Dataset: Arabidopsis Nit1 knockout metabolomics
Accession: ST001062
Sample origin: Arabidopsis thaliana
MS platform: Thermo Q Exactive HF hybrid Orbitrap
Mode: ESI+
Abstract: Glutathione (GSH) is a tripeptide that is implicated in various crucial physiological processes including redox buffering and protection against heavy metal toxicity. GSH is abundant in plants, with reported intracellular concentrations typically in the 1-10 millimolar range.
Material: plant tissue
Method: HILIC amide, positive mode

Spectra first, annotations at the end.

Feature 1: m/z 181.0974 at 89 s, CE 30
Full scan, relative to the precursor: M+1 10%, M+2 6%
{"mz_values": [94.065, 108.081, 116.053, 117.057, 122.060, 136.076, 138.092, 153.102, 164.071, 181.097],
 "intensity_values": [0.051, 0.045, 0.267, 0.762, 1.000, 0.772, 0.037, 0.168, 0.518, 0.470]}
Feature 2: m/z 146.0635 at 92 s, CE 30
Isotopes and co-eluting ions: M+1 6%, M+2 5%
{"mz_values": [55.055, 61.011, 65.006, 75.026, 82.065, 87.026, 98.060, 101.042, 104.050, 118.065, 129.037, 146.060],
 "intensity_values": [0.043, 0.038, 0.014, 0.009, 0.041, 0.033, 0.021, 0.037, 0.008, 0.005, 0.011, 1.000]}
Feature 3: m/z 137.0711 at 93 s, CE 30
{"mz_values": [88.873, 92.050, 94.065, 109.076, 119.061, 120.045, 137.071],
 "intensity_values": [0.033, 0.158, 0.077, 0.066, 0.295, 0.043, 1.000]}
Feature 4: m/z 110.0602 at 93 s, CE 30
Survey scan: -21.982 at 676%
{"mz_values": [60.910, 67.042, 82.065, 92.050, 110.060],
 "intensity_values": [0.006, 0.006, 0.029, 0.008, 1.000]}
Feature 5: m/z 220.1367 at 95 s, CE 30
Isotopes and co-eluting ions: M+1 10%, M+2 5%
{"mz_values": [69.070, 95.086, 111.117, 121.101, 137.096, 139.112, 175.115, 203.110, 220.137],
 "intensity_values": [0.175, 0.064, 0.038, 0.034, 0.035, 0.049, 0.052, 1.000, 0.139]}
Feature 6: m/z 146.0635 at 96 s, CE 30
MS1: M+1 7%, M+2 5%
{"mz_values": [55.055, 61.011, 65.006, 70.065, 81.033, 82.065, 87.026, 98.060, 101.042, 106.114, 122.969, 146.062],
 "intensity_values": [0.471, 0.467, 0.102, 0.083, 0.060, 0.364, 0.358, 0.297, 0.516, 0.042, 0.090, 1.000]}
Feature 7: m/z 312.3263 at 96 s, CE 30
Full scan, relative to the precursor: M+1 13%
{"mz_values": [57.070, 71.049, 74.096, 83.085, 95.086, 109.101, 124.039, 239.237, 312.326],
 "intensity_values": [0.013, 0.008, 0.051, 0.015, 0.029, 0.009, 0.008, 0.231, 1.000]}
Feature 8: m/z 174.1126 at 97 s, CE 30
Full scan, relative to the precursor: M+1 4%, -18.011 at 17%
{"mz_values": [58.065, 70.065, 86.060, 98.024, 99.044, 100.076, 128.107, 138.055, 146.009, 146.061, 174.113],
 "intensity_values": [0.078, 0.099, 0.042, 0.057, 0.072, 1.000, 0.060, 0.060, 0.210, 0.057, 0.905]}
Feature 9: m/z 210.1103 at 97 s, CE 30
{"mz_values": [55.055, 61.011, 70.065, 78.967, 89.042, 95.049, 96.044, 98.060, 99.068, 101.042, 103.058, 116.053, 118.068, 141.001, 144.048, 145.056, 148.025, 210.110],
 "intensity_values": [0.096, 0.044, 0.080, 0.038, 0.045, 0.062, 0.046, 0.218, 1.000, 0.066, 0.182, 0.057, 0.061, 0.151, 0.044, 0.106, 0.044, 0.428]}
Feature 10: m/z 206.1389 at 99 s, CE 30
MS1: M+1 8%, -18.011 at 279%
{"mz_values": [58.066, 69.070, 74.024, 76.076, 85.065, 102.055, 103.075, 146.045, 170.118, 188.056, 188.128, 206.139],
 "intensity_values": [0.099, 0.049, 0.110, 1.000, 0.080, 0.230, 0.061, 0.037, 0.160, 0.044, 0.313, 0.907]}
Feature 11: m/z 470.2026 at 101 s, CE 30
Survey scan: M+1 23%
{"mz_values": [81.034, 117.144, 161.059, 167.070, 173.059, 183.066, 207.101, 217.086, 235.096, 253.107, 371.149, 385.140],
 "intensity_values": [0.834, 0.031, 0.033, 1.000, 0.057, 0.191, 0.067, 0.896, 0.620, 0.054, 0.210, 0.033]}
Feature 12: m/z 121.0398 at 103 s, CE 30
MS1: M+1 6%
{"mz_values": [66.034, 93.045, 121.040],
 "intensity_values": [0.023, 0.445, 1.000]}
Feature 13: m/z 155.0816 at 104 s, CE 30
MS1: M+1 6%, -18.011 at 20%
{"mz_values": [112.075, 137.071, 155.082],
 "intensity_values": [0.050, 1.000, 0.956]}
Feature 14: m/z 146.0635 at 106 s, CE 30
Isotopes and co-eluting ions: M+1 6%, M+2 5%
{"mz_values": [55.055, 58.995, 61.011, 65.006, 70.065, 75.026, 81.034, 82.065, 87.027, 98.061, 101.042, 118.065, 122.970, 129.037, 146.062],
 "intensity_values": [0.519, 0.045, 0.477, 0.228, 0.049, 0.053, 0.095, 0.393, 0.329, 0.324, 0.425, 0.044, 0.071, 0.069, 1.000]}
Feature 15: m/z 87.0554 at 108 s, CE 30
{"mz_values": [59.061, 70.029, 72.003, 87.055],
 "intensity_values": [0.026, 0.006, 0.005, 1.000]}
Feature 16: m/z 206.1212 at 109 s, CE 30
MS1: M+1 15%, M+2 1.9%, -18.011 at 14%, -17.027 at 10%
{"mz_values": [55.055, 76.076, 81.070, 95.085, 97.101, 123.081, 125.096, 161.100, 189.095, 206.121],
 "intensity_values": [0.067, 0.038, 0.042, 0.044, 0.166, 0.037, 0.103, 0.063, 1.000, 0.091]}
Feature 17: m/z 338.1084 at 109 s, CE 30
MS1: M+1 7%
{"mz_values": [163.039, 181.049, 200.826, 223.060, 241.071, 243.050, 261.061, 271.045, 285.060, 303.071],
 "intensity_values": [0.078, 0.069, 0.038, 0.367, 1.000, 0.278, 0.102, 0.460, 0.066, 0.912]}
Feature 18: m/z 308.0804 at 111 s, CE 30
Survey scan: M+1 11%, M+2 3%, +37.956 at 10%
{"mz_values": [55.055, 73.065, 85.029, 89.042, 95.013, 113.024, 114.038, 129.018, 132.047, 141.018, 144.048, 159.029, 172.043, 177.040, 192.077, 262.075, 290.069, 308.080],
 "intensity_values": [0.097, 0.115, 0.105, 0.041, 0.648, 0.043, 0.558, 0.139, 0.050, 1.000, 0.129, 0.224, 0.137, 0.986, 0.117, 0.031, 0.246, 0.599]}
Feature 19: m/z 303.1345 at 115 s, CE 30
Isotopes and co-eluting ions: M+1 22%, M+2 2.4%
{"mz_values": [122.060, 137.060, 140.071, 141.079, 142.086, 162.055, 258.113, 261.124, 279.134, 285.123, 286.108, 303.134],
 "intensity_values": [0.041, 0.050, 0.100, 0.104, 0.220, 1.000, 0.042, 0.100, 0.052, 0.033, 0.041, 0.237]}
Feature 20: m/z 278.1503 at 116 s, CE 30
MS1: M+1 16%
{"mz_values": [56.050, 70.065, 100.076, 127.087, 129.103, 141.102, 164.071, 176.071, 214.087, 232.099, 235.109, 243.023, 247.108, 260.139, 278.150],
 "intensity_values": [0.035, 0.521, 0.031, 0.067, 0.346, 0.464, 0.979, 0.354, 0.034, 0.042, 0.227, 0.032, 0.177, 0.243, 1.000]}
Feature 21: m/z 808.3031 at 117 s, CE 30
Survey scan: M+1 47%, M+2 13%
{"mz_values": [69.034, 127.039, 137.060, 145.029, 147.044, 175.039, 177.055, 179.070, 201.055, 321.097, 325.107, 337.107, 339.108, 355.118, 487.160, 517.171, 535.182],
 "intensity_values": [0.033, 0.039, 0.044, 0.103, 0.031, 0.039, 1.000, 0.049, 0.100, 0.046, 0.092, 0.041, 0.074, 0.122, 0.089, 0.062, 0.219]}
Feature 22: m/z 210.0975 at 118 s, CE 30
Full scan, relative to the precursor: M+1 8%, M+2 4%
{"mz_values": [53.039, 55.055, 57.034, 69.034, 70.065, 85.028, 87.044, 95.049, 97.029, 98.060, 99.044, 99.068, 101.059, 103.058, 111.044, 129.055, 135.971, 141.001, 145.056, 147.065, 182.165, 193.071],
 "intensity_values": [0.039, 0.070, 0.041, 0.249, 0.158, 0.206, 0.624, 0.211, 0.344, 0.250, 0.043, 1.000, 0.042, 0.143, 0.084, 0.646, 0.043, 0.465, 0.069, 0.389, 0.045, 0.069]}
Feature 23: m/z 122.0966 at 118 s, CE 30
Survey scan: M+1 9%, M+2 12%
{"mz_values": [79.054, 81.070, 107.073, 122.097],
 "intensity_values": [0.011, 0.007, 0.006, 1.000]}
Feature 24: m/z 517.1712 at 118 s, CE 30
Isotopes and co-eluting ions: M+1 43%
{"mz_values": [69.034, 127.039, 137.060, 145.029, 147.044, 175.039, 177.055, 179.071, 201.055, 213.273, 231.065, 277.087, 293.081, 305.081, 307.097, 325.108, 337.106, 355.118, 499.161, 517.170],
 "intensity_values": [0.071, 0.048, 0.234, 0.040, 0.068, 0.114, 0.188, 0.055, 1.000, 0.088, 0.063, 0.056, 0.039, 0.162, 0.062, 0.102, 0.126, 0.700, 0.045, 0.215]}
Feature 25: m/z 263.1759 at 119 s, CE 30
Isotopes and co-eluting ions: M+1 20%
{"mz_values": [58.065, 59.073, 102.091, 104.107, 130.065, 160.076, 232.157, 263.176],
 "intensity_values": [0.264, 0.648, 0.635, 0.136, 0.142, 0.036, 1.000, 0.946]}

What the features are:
1 (181.0974): Composition C9H13N2O2+; not identified further.
2 (146.0635): No annotation.
3 (137.0711): Fragments: 119.061 C7H7N2+, 94.065 C6H8N+, 92.050 C6H6N+. Composition C7H9N2O+; not identified further.
4 (110.0602): Fragments: 92.050 C6H6N+, 82.065 C5H8N+. Likely formula C6H7NO ([M+H]+, ion C6H8NO+).
Candidates for C6H7NO [M+H]+, with the chance of each: 3-Hydroxy-2-methylpyridine, Cc1ncccc1O: 0.16; 6-Methyl-3-hydroxypyridine, Cc1ccc(O)cn1: 0.10; other: 0.74
5 (220.1367): Composition C10H22NO2S+; not identified further.
6 (146.0635): Not annotated.
7 (312.3263): Composition C20H42NO+; not identified further.
8 (174.1126): Likely formula C8H15NO3 ([M+H]+, ion C8H16NO3+).
9 (210.1103): Composition C9H17NNaO3+; not identified further. This ion alone may not settle the call.
10 (206.1389): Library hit: Dexpanthenol; C9H19NO4; [M+H]+; CC(C)(CO)C(O)C(=O)NCCCO.
11 (470.2026): Composition C22H32NO10+; not identified further.
12 (121.0398): Composition C6H5N2O+; not identified further.
Candidates for C6H4N2O [M+H]+, with the chance of each: 2-formylpyrrole-1-carbonitrile, N#Cn1cccc1C=O: 0.04; pyrrolo[1,2-a]imidazol-5-one, O=C1C=Cc2nccn21: 0.04; 5-formyl-1H-pyrrole-2-carbonitrile, N#Cc1ccc(C=O)[nH]1: 0.04; other: 0.88
13 (155.0816): Likely formula C7H10N2O2 ([M+H]+, ion C7H11N2O2+).
14 (146.0635): No annotation.
15 (87.0554): Likely formula C3H6N2O ([M+H]+, ion C3H7N2O+).
Candidates for C3H6N2O [M+H]+, with the chance of each: 2-Imidazolidinone, O=C1NCCN1: 0.29; imidazolidin-4-one, O=C1CNCN1: 0.04; 2-oxopropanimidamide, CC(=O)C(=N)N: 0.04; other: 0.63
16 (206.1212): Composition C9H20NO2S+; not identified further.
17 (338.1084): Fragment formulas: 303.071 C12H15O9+, 271.045 C11H11O8+, 241.071 C11H13O6+, 223.060 C11H11O5+. Formula only (level 4): ion C12H20NO10+; adduct uncertain.
18 (308.0804): Tentative composition C11H18NO7S+.
19 (303.1345): Likely formula C16H18N2O4 ([M+H]+, ion C16H19N2O4+).
20 (278.1503): Likely formula C14H19N3O3 ([M+H]+, ion C14H20N3O3+).
21 (808.3031): Likely formula C38H46O18 ([M+NH4]+, ion C38H50NO18+).
22 (210.0975): Composition C7H16NO6+; not identified further.
23 (122.0966): Assigned ions: 81.070 C6H9+, 79.054 C6H7+. Composition C8H12N+; not identified further.
24 (517.1712): Composition C26H29O11+; not identified further.
25 (263.1759): Fragments: 130.065 C9H8N+, 104.107 C5H14NO+, 102.091 C5H12NO+, 58.065 C3H8N+. Composition C15H23N2O2+; not identified further.
